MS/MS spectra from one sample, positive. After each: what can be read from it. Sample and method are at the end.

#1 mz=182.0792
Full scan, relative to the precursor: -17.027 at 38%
strong (>30%): 51.022 [C4H3+] 53.038 [C4H5+] 56.049 [C3H6N+] 57.045 97.930
medium (5-30%): 41.038 [C3H5+] 66.039 106.962 107.051 123.042 [C7H7O2+ loss of C2H5NO] 136.074 [C8H10NO+ loss of CH2O2] 149.066 165.099
Interpretation: Composition C9H12NO3+; not identified further. Confidence 0.96. Retention time: 170 s. Energy setting: 20.
Ranked candidates for C9H11NO3 [M+H]+: Adrenalone, CNCC(=O)c1ccc(O)c(O)c1, p=11%; other, p=89%

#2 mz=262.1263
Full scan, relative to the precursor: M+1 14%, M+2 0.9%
strong (>30%): 60.080 [C3H10N+] 85.028 [C4H5O2+]
medium (5-30%): 43.018 [C2H3O+] 44.049 [C2H6N+] 45.033 [C2H5O+] 46.065 [C2H8N+] 57.033 [C3H5O+] 58.065 [C3H8N+] 59.073 144.100 [C7H14NO2+] 203.057 215.137 218.138 262.126 [C11H20NO6+ precursor]
Interpretation: Level 3: CAR 4:1;O2 | C11H19NO6 | [M+H]+. Retention time: 172 s. Energy setting: 20.

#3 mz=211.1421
strong (>30%): 55.054 [C4H7+] 70.065 [C4H8N+] 136.038 165.099
medium (5-30%): 44.015 155.910
Interpretation: Composition C11H19N2O2+; not identified further. Confidence 1.00. Retention time: 173 s. Energy setting: 20.
Ranked candidates for C11H18N2O2 [M+H]+: Cyclo(proline-leucine), CC(C)CC1NC(=O)C2CCCN2C1=O, p=28%; other, p=72%

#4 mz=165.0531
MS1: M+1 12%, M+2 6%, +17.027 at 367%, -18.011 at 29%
strong (>30%): 51.022 [C4H3+] 53.038 [C4H5+] 55.016 56.965 77.038 [C6H5+ loss of C3H4O3] 95.048 [C6H7O+ loss of C3H2O2]
medium (5-30%): 65.039 [C5H5+]
Interpretation: Composition C9H9O3+; not identified further. Confidence 1.00. Retention time: 173 s. Energy setting: 20.

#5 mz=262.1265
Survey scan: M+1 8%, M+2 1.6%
strong (>30%): 60.080 [C3H10N+] 85.028 [C4H5O2+] 262.127 [C11H20NO6+ precursor]
medium (5-30%): 43.018 [C2H3O+] 44.049 [C2H6N+] 45.032 [C2H5O+] 46.065 [C2H8N+] 55.017 [C3H3O+] 57.033 [C3H5O+] 58.065 [C3H8N+] 59.073 86.029 103.039 215.137
Interpretation: acylcarnitine; CAR 4:1;O2; C11H19NO6; [M+H]+. Retention time: 173 s. Energy setting: 20.

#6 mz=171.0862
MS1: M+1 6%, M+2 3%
strong (>30%): 43.029 57.044 [C2H5N2+] 139.037 [C5H5N3O2+•] 156.063 [C5H8N4O2+•]
medium (5-30%): 44.014 54.011 55.053 [C4H7+] 71.060 [C3H7N2+] 84.080 [C5H10N+ loss of CHN3O2] 111.041 171.089
weak (<5%): 135.933 138.973 169.181
Interpretation: Composition C6H11N4O2+; not identified further. Class: Diazines. Confidence 0.99. Retention time: 174 s. Energy setting: 20.

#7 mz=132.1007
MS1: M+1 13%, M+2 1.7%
strong (>30%): 44.049 [C2H6N+ loss of C4H8O2] 88.023
medium (5-30%): 51.024 [C4H3+ loss of C2H11NO2] 71.034 113.878 124.055
Interpretation: Composition C6H14NO2+; not identified further. Confidence 1.00. Retention time: 174 s. Energy setting: 20.
Ranked candidates for C6H13NO2 [M+H]+: Leucine, CC(C)CC(N)C(=O)O, p=7%; Isoleucine, CCC(C)C(N)C(=O)O, p=3%; Aminocaproic acid, NCCCCCC(=O)O, p=3%; other, p=87%

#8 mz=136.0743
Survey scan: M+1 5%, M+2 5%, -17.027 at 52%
strong (>30%): 41.039 [C3H5+ loss of C5H5NO] 51.023 [C4H3+ loss of C4H7NO] 53.013 53.039 [C4H5+ loss of C4H5NO] 65.039 [C5H5+ loss of C3H5NO] 65.062 91.054 [C7H7+ loss of CH3NO]
medium (5-30%): 53.000 54.000 66.042 79.055 107.050 133.046
Interpretation: Composition C8H10NO+; not identified further. Confidence 1.00. Retention time: 175 s. Energy setting: 20.

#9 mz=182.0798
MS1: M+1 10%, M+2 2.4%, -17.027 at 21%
strong (>30%): 51.022 [C4H3+] 53.039 [C4H5+] 91.054 [C7H7+ loss of C2H5NO3] 119.047 136.074 [C8H10NO+ loss of CH2O2]
medium (5-30%): 43.018 [C2H3O+] 50.014 65.040 70.065 [C4H8N+] 96.052 120.046 123.043 [C7H7O2+ loss of C2H5NO] 165.052 166.057
Interpretation: C9H12NO3+; most likely C9H11NO3 as [M+H]+. No structure assigned. Class: Carboxylic acids and derivatives. Confidence 0.97. Retention time: 176 s. Energy setting: 20.
Ranked candidates for C9H11NO3 [M+H]+: Tyrosine, NC(Cc1ccc(O)cc1)C(=O)O, p=35%; other, p=65%

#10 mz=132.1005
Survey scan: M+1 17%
strong (>30%): 44.050 [C2H6N+ loss of C4H8O2] 45.033 [C2H5O+ loss of C4H9NO] 117.054
medium (5-30%): 43.058 130.065
Interpretation: C6H14NO2+; most likely C6H13NO2 as [M+H]+. No structure assigned. Confidence 0.94. Retention time: 176 s. Energy setting: 20.

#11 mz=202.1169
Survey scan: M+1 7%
strong (>30%): 57.045 [C2H5N2+] 70.065 [C4H8N+] 71.060 [C3H7N2+]
medium (5-30%): 41.038 [C3H5+] 43.054 [C3H7+] 44.049 [C2H6N+] 46.065 [C2H8N+] 71.049 [C4H7O+]
weak (<5%): 69.033 [C4H5O+] 84.080 202.118 [C8H16N3O3+ precursor]
Interpretation: C8H16N3O3+; most likely C8H15N3O3 as [M+H]+. No structure assigned. Class: Carboxylic acids and derivatives. Confidence 0.98. Retention time: 177 s. Energy setting: 20.
Ranked candidates for C8H15N3O3 [M+H]+: 2-Oxo-5-(3,3-dimethylguanidine-1-yl)pentanoic acid, CN(C)C(N)=NCCCC(=O)C(=O)O, p=35%; 5-(3,3'-dimethylguanidino)-2-oxopentanoate, CN=C(NC)NCCCC(=O)C(=O)O, p=26%; CN(C)NC=NCCCC(=O)C(=O)O, p=5%; other, p=34%

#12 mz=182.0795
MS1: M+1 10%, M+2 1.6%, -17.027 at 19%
strong (>30%): 41.038 [C3H5+] 43.040 53.039 [C4H5+] 65.038 [C5H5+] 67.054 [C5H7+] 77.038 [C6H5+] 91.055 [C7H7+ loss of C2H5NO3] 95.050 119.049 [C8H7O+ loss of CH5NO2] 123.043 [C7H7O2+ loss of C2H5NO] 136.076 [C8H10NO+ loss of CH2O2] 147.043 [C9H7O2+ loss of H2O + NH3]
medium (5-30%): 108.054 117.056 [C8H7N+•]
Interpretation: Composition C9H12NO3+; not identified further. Confidence 1.00. Retention time: 177 s. Energy setting: 20.

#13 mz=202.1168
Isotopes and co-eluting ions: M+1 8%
strong (>30%): 70.064 [C4H8N+] 71.049 [C4H7O+] 71.060 [C3H7N2+]
medium (5-30%): 42.034 [C2H4N+] 43.054 [C3H7+] 44.049 [C2H6N+] 46.065 [C2H8N+] 57.044 [C2H5N2+] 69.033 [C4H5O+] 202.119 [C8H16N3O3+ precursor]
weak (<5%): 41.038 [C3H5+] 114.054
Interpretation: Composition C8H16N3O3+; not identified further. Class: Carboxylic acids and derivatives. Confidence 1.00. Retention time: 178 s. Energy setting: 20.

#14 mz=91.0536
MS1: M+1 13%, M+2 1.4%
strong (>30%): 41.038 [C3H5+ loss of C4H2] 50.015 [C4H2+•] 65.038 [C5H5+ loss of C2H2]
medium (5-30%): 51.025 53.001 62.015 63.023 [C5H3+ loss of C2H4] 79.989 91.055
weak (<5%): 48.962 67.880
Interpretation: Composition C7H7+; not identified further. Confidence 0.99. Possibly an in-source product of scan 8. Retention time: 178 s. Energy setting: 20.

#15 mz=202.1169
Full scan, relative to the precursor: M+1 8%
strong (>30%): 70.065 [C4H8N+] 71.049 [C4H7O+] 71.060 [C3H7N2+]
medium (5-30%): 41.038 [C3H5+] 43.054 [C3H7+] 44.049 [C2H6N+] 46.065 [C2H8N+] 57.045 [C2H5N2+]
weak (<5%): 56.037 58.995 69.034 88.075 [C4H10NO+] 115.038 202.115 [C8H16N3O3+ precursor]
Interpretation: Composition C8H16N3O3+; not identified further. Class: Carboxylic acids and derivatives. Confidence 1.00. Retention time: 178 s. Energy setting: 20.

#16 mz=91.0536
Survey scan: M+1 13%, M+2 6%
strong (>30%): 65.038 [C5H5+ loss of C2H2]
medium (5-30%): 41.038 [C3H5+ loss of C4H2] 50.015 [C4H2+•] 51.021 61.007 62.014 63.022 [C5H3+ loss of C2H4] 66.040 91.053 [C7H7+ precursor]
Interpretation: Composition C7H7+; not identified further. Confidence 0.99. Retention time: 182 s. Energy setting: 20.

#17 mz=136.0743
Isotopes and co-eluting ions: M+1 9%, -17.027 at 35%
strong (>30%): 51.022 [C4H3+ loss of C4H7NO] 55.018 65.038 [C5H5+ loss of C3H5NO]
medium (5-30%): 42.034 [C2H4N+ loss of C6H6O] 51.994 [C3O+•] 56.047 72.936 81.008 91.053 [C7H7+ loss of CH3NO] 119.049
Interpretation: Composition C8H10NO+; not identified further. Confidence 1.00. Retention time: 183 s. Energy setting: 20.

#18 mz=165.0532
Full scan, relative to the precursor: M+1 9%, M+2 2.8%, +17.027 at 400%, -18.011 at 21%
strong (>30%): 42.009 42.034 50.014 [C4H2+•] 51.023 [C4H3+] 53.039 [C4H5+] 65.039 91.053 [C7H7+ loss of C2H2O3] 123.042 [C7H7O2+ loss of C2H2O]
medium (5-30%): 49.044 95.047 119.049 [C8H7O+ loss of CH2O2] 124.046 124.056 162.201
Interpretation: Composition C9H9O3+; not identified further. Confidence 0.96. Retention time: 185 s. Energy setting: 20.

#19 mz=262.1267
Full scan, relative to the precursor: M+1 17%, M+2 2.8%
strong (>30%): 43.017 [C2H3O+] 58.065 [C3H8N+] 59.073 60.080 [C3H10N+] 85.028 [C4H5O2+] 216.138 262.124 [C11H20NO6+ precursor]
medium (5-30%): 44.997 [CHO2+] 53.023 57.035 74.973 84.080 [C5H10N+] 99.959 215.135
Interpretation: Lipid: CAR 4:1;O2 (C11H19NO6, [M+H]+). Retention time: 185 s. Energy setting: 20.

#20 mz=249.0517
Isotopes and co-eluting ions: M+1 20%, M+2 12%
strong (>30%): 58.995 [C2H3S+] 203.046 [C7H11N2O3S+ loss of CH2O2]
medium (5-30%): 42.033 [C2H4N+] 43.018 [C2H3O+] 44.050 [C2H6N+] 54.034 [C3H4N+] 55.018 [C3H3O+] 55.054 [C4H7+] 76.040 [C2H6NO2+] 78.018 [CH4NO3+] 100.020 [C4H6NS+] 101.028 120.052 144.008
Interpretation: Tentative composition C8H13N2O5S+. Confidence 0.80. Retention time: 185 s. Energy setting: 20.

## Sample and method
Source: Homo sapiens
Acquired on: Bruker TIMS tof MS
Preparation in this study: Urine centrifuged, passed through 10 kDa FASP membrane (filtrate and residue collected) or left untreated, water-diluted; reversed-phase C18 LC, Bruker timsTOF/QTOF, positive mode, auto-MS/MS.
Material: urine
Extract: FASP residue (concentrate)
Sample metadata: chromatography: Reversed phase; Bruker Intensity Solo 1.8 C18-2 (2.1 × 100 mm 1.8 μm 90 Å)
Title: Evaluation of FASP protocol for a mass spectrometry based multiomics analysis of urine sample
